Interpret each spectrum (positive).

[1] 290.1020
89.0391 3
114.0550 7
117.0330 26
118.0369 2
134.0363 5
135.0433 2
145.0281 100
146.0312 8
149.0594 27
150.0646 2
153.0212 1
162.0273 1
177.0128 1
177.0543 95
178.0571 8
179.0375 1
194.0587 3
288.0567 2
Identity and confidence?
Tentative composition C15H16NO5+. Confidence 0.75. RT = 247 s.
Fragment ions: 177.0543: C10H9O3+ | 149.0594: C9H9O2+ | 145.0281: C9H5O2+ | 117.0330: C8H5O+ | 114.0550: C5H8NO2+

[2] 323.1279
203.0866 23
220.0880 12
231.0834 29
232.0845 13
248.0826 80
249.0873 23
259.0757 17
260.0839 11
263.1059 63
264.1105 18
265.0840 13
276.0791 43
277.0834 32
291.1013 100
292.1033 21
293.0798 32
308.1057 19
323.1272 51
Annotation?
Ion formula C20H19O4+; adduct and structure open. Confidence 1.00. RT = 253 s.
Fragment ions: 323.1272: C20H19O4+ precursor | 308.1057: C19H16O4+• | 293.0798: C18H13O4+ | 291.1013: C19H15O3+ | 276.0791: C18H12O3+• | 263.1059: C18H15O2+ | 260.0839: C18H12O2+• | 259.0757: C18H11O2+ | 248.0826: C17H12O2+• | 220.0880: C16H12O+•

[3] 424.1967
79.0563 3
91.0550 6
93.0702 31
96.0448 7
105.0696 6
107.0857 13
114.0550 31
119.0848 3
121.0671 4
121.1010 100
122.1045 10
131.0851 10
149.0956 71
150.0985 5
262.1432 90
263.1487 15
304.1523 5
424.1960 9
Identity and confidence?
C21H30NO8+ fits the precursor and fragments; [M+H]+ of C21H29NO8. Structure not assigned. RT = 258 s.
Fragment ions: 424.1960: C21H30NO8+ precursor | 262.1432: C15H20NO3+ | 149.0956: C10H13O+ | 131.0851: C10H11+ | 121.1010: C9H13+ | 114.0550: C5H8NO2+ | 107.0857: C8H11+ | 105.0696: C8H9+ | 96.0448: C5H6NO+ | 93.0702: C7H9+ | 91.0550: C7H7+

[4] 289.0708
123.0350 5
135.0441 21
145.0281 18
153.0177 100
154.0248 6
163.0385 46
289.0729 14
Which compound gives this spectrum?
Ion formula C15H13O6+; adduct and structure open. Likely class: Linear 1,3-diarylpropanoids. Confidence 1.00. RT = 266 s.
Fragment ions: 289.0729: C15H13O6+ precursor | 163.0385: C9H7O3+ | 153.0177: C7H5O4+ | 145.0281: C9H5O2+ | 135.0441: C8H7O2+

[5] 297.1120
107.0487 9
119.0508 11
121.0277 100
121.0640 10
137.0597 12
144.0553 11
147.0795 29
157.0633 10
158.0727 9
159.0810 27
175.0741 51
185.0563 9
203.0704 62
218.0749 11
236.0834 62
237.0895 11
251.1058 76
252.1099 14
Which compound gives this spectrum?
Ion C18H17O4+, likely [M+H]+ of C18H16O4; structure open. Confidence 0.92. RT = 279 s.
Fragment ions: 251.1058: C17H15O2+ | 236.0834: C16H12O2+• | 203.0704: C12H11O3+ | 159.0810: C11H11O+ | 147.0795: C10H11O+ | 137.0597: C8H9O2+ | 121.0640: C8H9O+ | 121.0277: C7H5O2+ | 107.0487: C7H7O+

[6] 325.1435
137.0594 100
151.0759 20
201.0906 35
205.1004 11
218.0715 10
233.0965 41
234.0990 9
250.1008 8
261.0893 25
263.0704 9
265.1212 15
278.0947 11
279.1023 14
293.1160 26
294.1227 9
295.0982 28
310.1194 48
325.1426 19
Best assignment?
Ion formula C20H21O4+; adduct and structure open. Confidence 1.00. RT = 285 s.
Fragment ions: 325.1426: C20H21O4+ precursor | 310.1194: C19H18O4+• | 293.1160: C19H17O3+ | 279.1023: C18H15O3+ | 278.0947: C18H14O3+• | 265.1212: C18H17O2+ | 263.0704: C17H11O3+ | 233.0965: C17H13O+ | 205.1004: C16H13+ | 201.0906: C13H13O2+ | 151.0759: C9H11O2+ | 137.0594: C8H9O2+

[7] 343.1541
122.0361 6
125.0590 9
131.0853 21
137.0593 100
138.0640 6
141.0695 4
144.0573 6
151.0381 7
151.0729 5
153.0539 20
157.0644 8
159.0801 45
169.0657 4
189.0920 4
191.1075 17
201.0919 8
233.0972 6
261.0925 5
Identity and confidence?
Ion formula C20H23O5+; adduct and structure open. Confidence 0.99. RT = 340 s.
Fragment ions: 233.0972: C17H13O+ | 201.0919: C13H13O2+ | 191.1075: C12H15O2+ | 159.0801: C11H11O+ | 157.0644: C11H9O+ | 153.0539: C8H9O3+ | 151.0381: C8H7O3+ | 137.0593: C8H9O2+ | 131.0853: C10H11+ | 125.0590: C7H9O2+
Structure candidates, most likely first: 28% C=C1C(c2ccc(O)c(OC)c2)OC(c2ccc(O)c(OC)c2)C1C as [M+H]+ | 5% 2,5-bis(4-hydroxy-3-methoxyphenyl)-3,4-dimethyloxolan-3-ol, COc1cc(C2OC(c3ccc(O)c(OC)c3)C(C)(O)C2C)ccc1O as [M+H-H2O]+ | 67% not listed

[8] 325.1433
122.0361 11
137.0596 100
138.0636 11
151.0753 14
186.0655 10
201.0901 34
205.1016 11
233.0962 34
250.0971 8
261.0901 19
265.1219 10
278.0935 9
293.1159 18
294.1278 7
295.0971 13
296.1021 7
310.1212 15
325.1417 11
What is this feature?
Ion formula C20H21O4+; adduct and structure open. Confidence 1.00. RT = 341 s.
Fragment ions: 325.1417: C20H21O4+ precursor | 310.1212: C19H18O4+• | 295.0971: C18H15O4+ | 293.1159: C19H17O3+ | 265.1219: C18H17O2+ | 261.0901: C18H13O2+ | 233.0962: C17H13O+ | 205.1016: C16H13+ | 201.0901: C13H13O2+ | 151.0753: C9H11O2+ | 137.0596: C8H9O2+ | 122.0361: C7H6O2+•

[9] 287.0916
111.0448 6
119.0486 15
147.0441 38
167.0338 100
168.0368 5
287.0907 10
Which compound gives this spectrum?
Level 2: Sakuranetin | C16H14O5 | [M+H]+ | COc1cc(O)c2c(c1)OC(c1ccc(O)cc1)CC2=O Stereochemistry is not determined. Belongs to Flavonoids. RT = 342 s.
Fragment ions: 287.0907: C16H15O5+ precursor | 167.0338: C8H7O4+ | 147.0441: C9H7O2+ | 119.0486: C8H7O+ | 111.0448: C6H7O2+

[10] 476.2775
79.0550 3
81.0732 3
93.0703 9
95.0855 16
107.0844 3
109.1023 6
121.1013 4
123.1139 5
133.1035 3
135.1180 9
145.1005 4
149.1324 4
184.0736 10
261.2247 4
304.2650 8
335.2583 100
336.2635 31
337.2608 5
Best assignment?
Ion formula C23H43NO7P+; adduct and structure open. Likely class: Glycerophospholipids. Confidence 1.00. RT = 383 s.
Fragment ions: 335.2583: C21H35O3+ | 184.0736: C5H15NO4P+ | 149.1324: C11H17+ | 121.1013: C9H13+ | 95.0855: C7H11+ | 93.0703: C7H9+

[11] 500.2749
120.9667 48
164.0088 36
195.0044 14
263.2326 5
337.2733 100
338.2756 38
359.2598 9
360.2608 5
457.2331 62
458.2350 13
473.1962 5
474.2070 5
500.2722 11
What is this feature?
Lipid LPE 18:2 (C23H44NO7P, [M+Na]+); chains and positions are not fixed. Confidence 0.92. RT = 400 s.
Fragment ions: 500.2722: C23H44NNaO7P+ precursor | 457.2331: C21H39NaO7P+ | 337.2733: C21H37O3+ | 164.0088: C2H8NNaO4P+

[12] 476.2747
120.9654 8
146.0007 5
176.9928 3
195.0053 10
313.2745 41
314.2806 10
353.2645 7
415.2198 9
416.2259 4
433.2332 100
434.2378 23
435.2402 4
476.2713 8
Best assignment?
Lipid LPE 16:0 (C21H44NO7P, [M+Na]+), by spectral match. The spectrum gives chain length, not branching or attachment site. Compound class: lysophosphatidylethanolamine. RT = 418 s.
Fragment ions: 476.2713: C21H44NNaO7P+ precursor | 433.2332: C19H39NaO7P+ | 415.2198: C19H37NaO6P+ | 353.2645: C19H38NaO4+ | 313.2745: C19H37O3+ | 176.9928: C3H7NaO5P+ | 146.0007: C4H5NO3P+

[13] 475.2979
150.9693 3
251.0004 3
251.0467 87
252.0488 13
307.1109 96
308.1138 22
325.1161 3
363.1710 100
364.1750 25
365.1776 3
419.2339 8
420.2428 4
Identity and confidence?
Ion C28H44O4P+, likely [M+H]+ of C28H43O4P; structure open. Likely class: Organic phosphoric acids and derivatives. Confidence 0.90. RT = 495 s.
Fragment ions: 419.2339: C24H36O4P+ | 363.1710: C20H28O4P+ | 251.0467: C12H12O4P+
Structure candidates for C28H43O4P [M+H]+, most likely first: 30% bis(2,4-ditert-butylphenyl) hydrogen phosphate, CC(C)(C)c1ccc(OP(=O)(O)Oc2ccc(C(C)(C)C)cc2C(C)(C)C)c(C(C)(C)C)c1 | 7% bis(2,6-ditert-butylphenyl) hydrogen phosphate, CC(C)(C)c1cccc(C(C)(C)C)c1OP(=O)(O)Oc1c(C(C)(C)C)cccc1C(C)(C)C | 4% CC(C)(C)CC(C)(C)c1ccc(OP(=O)(O)Oc2ccc(C(C)(C)CC(C)(C)C)cc2)cc1 | 3% bis(3,5-ditert-butylphenyl) hydrogen phosphate, CC(C)(C)c1cc(OP(=O)(O)Oc2cc(C(C)(C)C)cc(C(C)(C)C)c2)cc(C(C)(C)C)c1 | 56% not listed

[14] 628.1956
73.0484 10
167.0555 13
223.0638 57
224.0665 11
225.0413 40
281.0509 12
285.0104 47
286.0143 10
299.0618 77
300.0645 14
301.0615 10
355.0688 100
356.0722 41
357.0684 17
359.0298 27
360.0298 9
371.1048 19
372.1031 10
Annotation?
No confident match or formula. RT = 572 s

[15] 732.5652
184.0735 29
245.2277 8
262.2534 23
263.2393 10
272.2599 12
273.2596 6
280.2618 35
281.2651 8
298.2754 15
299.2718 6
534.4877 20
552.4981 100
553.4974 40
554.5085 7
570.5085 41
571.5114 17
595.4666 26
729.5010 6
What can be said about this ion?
Ion C40H78NO10+, likely [M+H]+ of C40H77NO10; structure open. Likely class: Sphingolipids. Confidence 0.97. RT = 579 s.
Fragment ions: 570.5085: C34H68NO5+ | 553.4974: C38H65O2+ | 552.4981: C34H66NO4+ | 534.4877: C34H64NO3+ | 299.2718: C22H35+ | 298.2754: C18H36NO2+ | 262.2534: C18H32N+ | 184.0735: C9H12O4+•

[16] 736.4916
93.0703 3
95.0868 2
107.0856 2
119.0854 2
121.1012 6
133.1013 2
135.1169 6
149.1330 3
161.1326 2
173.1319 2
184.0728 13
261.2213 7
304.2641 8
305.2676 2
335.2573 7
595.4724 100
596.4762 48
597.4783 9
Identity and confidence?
Ion formula C41H71NO8P+; adduct and structure open. Likely class: Glycerophospholipids. Confidence 1.00. RT = 582 s.
Fragment ions: 595.4724: C39H63O4+ | 335.2573: C21H35O3+ | 304.2641: C20H34NO+ | 261.2213: C18H29O+ | 184.0728: C5H15NO4P+ | 135.1169: C10H15+ | 121.1012: C9H13+

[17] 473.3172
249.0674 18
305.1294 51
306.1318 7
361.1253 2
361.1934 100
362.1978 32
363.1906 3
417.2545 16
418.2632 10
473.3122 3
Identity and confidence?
Ion C29H46O3P+, likely [M+H]+ of C29H45O3P; structure open. Likely class: Benzene and substituted derivatives. Confidence 0.94. RT = 586 s.
Fragment ions: 473.3122: C29H46O3P+ precursor | 417.2545: C25H38O3P+ | 361.1934: C21H30O3P+ | 305.1294: C17H22O3P+ | 249.0674: C13H14O3P+
Structure candidates for C29H45O3P [M+H]+, most likely first: 25% CC(C)(C)c1ccc(OP(C)(=O)Oc2ccc(C(C)(C)C)cc2C(C)(C)C)c(C(C)(C)C)c1 | 14% bis(2,4-ditert-butylphenyl) methyl phosphite, COP(Oc1ccc(C(C)(C)C)cc1C(C)(C)C)Oc1ccc(C(C)(C)C)cc1C(C)(C)C | 11% Cc1cc(C(C)(C)C)c(OP(O)Oc2ccc(C(C)(C)C)cc2C(C)(C)C)c(C(C)(C)C)c1 | 50% not listed

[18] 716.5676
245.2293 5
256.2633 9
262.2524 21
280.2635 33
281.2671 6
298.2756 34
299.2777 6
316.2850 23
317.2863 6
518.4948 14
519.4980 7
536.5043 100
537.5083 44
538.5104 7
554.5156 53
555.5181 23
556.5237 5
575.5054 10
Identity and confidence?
Ion C40H78NO9+, likely [M+H]+ of C40H77NO9; structure open. Likely class: Fatty Acyls. Confidence 0.99. RT = 590 s.
Fragment ions: 575.5054: C37H67O4+ | 554.5156: C34H68NO4+ | 536.5043: C34H66NO3+ | 518.4948: C34H64NO2+ | 316.2850: C18H38NO3+ | 280.2635: C18H34NO+ | 262.2524: C18H32N+ | 256.2633: C16H34NO+

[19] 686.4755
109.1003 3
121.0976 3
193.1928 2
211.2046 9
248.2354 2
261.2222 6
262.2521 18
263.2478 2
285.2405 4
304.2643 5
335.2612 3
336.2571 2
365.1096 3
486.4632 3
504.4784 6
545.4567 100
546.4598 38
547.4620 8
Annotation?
[M+H]+ of PE 32:3, C37H68NO8P (rule-based lipid annotation). RT = 593 s.
Fragment ions: 545.4567: C35H61O4+ | 504.4784: C33H62NO2+ | 304.2643: C20H34NO+ | 262.2521: C18H32N+ | 261.2222: C18H29O+ | 211.2046: C14H27O+

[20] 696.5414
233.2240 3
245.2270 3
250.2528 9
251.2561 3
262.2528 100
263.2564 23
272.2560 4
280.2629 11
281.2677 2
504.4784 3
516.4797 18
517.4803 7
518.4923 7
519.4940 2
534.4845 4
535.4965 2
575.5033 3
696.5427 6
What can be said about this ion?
Ion C40H74NO8+, likely [M+H]+ of C40H73NO8; structure open. Likely class: Sphingolipids. Confidence 0.99. RT = 595 s.
Fragment ions: 696.5427: C40H74NO8+ precursor | 518.4923: C34H64NO2+ | 516.4797: C34H62NO2+ | 280.2629: C18H34NO+ | 262.2528: C18H32N+ | 250.2528: C17H32N+

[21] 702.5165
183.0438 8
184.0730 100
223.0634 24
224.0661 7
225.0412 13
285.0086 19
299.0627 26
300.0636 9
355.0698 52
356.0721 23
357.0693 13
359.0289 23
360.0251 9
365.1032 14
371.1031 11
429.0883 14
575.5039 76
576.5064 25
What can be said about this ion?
Unknown. RT = 601 s

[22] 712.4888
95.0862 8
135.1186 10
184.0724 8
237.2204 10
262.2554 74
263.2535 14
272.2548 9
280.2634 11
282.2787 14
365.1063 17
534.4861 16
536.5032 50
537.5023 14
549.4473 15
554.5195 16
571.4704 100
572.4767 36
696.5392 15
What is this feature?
Ion formula C39H71NO8P+; adduct and structure open. Likely class: Glycerophospholipids. Confidence 0.98. RT = 604 s.
Fragment ions: 571.4704: C37H63O4+ | 537.5023: C38H65O+ | 536.5032: C34H66NO3+ | 534.4861: C34H64NO3+ | 282.2787: C18H36NO+ | 280.2634: C18H34NO+ | 237.2204: C16H29O+ | 184.0724: C5H15NO4P+ | 95.0862: C7H11+

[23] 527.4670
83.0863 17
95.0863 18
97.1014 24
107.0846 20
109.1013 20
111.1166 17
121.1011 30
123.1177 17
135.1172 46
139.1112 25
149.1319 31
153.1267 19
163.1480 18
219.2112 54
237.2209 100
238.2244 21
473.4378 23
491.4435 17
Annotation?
Ion C32H63O5+, likely [M+H]+ of C32H62O5; structure open. Confidence 0.94. RT = 605 s.
Fragment ions: 491.4435: C32H59O3+ | 237.2209: C16H29O+ | 219.2112: C16H27+ | 163.1480: C12H19+ | 153.1267: C10H17O+ | 149.1319: C11H17+ | 139.1112: C9H15O+ | 135.1172: C10H15+ | 123.1177: C9H15+ | 121.1011: C9H13+ | 111.1166: C8H15+ | 109.1013: C8H13+ | 107.0846: C8H11+ | 97.1014: C7H13+ | 95.0863: C7H11+ | 83.0863: C6H11+
Structure candidates for C32H62O5 [M+H]+, most likely first: 44% 16-(16-hydroxyhexadecanoyloxy)hexadecanoic acid, O=C(O)CCCCCCCCCCCCCCCOC(=O)CCCCCCCCCCCCCCCO | 56% not listed

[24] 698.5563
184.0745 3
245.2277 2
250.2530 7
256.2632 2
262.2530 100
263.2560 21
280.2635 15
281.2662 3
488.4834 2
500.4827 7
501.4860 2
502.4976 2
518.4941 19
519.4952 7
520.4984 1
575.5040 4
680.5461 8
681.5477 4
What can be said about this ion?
Ion C40H76NO8+, likely [M+H]+ of C40H75NO8; structure open. Likely class: Sphingolipids. Confidence 0.99. RT = 605 s.
Fragment ions: 680.5461: C40H74NO7+ | 518.4941: C34H64NO2+ | 500.4827: C34H62NO+ | 280.2635: C18H34NO+ | 262.2530: C18H32N+ | 250.2530: C17H32N+

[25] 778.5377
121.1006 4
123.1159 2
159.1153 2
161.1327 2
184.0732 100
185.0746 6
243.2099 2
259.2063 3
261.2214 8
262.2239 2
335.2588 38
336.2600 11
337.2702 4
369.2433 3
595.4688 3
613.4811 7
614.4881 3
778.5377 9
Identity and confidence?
[M+H]+ of PC 36:6, C44H76NO8P (rule-based lipid annotation). RT = 609 s.
Fragment ions: 778.5377: C44H77NO8P+ precursor | 335.2588: C21H35O3+ | 261.2214: C18H29O+ | 184.0732: C5H15NO4P+

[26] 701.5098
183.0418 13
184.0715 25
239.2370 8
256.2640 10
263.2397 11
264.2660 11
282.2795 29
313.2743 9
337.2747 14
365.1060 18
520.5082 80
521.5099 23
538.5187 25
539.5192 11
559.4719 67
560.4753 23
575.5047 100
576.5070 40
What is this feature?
No confident match or formula. RT = 618 s

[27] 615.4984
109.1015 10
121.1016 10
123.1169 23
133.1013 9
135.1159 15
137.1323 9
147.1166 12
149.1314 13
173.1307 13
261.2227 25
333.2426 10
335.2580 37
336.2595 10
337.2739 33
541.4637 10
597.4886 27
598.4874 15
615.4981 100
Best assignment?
Tentative composition C39H67O5+. RT = 627 s.
Fragment ions: 615.4981: C39H67O5+ precursor | 597.4886: C39H65O4+ | 541.4637: C36H61O3+ | 337.2739: C21H37O3+ | 335.2580: C21H35O3+ | 333.2426: C21H33O3+ | 147.1166: C11H15+ | 137.1323: C10H17+ | 135.1159: C10H15+ | 133.1013: C10H13+ | 123.1169: C9H15+ | 121.1016: C9H13+ | 109.1015: C8H13+

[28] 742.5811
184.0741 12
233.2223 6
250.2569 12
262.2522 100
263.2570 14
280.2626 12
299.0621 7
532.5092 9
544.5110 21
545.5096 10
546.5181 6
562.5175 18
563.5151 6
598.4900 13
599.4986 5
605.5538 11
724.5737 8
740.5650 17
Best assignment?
Ion C42H80NO9+, likely [M+H]+ of C42H79NO9; structure open. Likely class: Sphingolipids. Confidence 0.96. RT = 628 s.
Fragment ions: 724.5737: C42H78NO8+ | 562.5175: C36H68NO3+ | 545.5096: C40H65+ | 544.5110: C36H66NO2+ | 532.5092: C35H66NO2+ | 280.2626: C18H34NO+ | 262.2522: C18H32N+

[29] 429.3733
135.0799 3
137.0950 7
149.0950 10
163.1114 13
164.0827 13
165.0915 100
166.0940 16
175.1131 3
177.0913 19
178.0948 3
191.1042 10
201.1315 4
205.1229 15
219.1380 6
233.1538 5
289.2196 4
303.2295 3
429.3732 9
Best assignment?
Ion formula C29H49O2+; adduct and structure open. Likely class: Prenol lipids. Confidence 0.98. RT = 668 s.
Fragment ions: 429.3732: C29H49O2+ precursor | 233.1538: C15H21O2+ | 219.1380: C14H19O2+ | 205.1229: C13H17O2+ | 177.0913: C11H13O2+ | 165.0915: C10H13O2+ | 164.0827: C10H12O2+• | 163.1114: C11H15O+
Structure candidates for C29H48O2 [M+H]+, most likely first: 26% Cc1c(C)c2c(c(C)c1O)CCC(C)(C=CCC(C)CCCC(C)CCCC(C)C)O2 | 74% not listed

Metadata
Source given for the study: food metagenome
Acquired on: maXis
This injection: method: C18 RP-UHPLC, positive mode LC-MS/MS, Bruker maXis Impact; extract: ethanol; food description: cassis pate de fruit
Dataset: GFOP - Food - Plate22 grain complex
Accession: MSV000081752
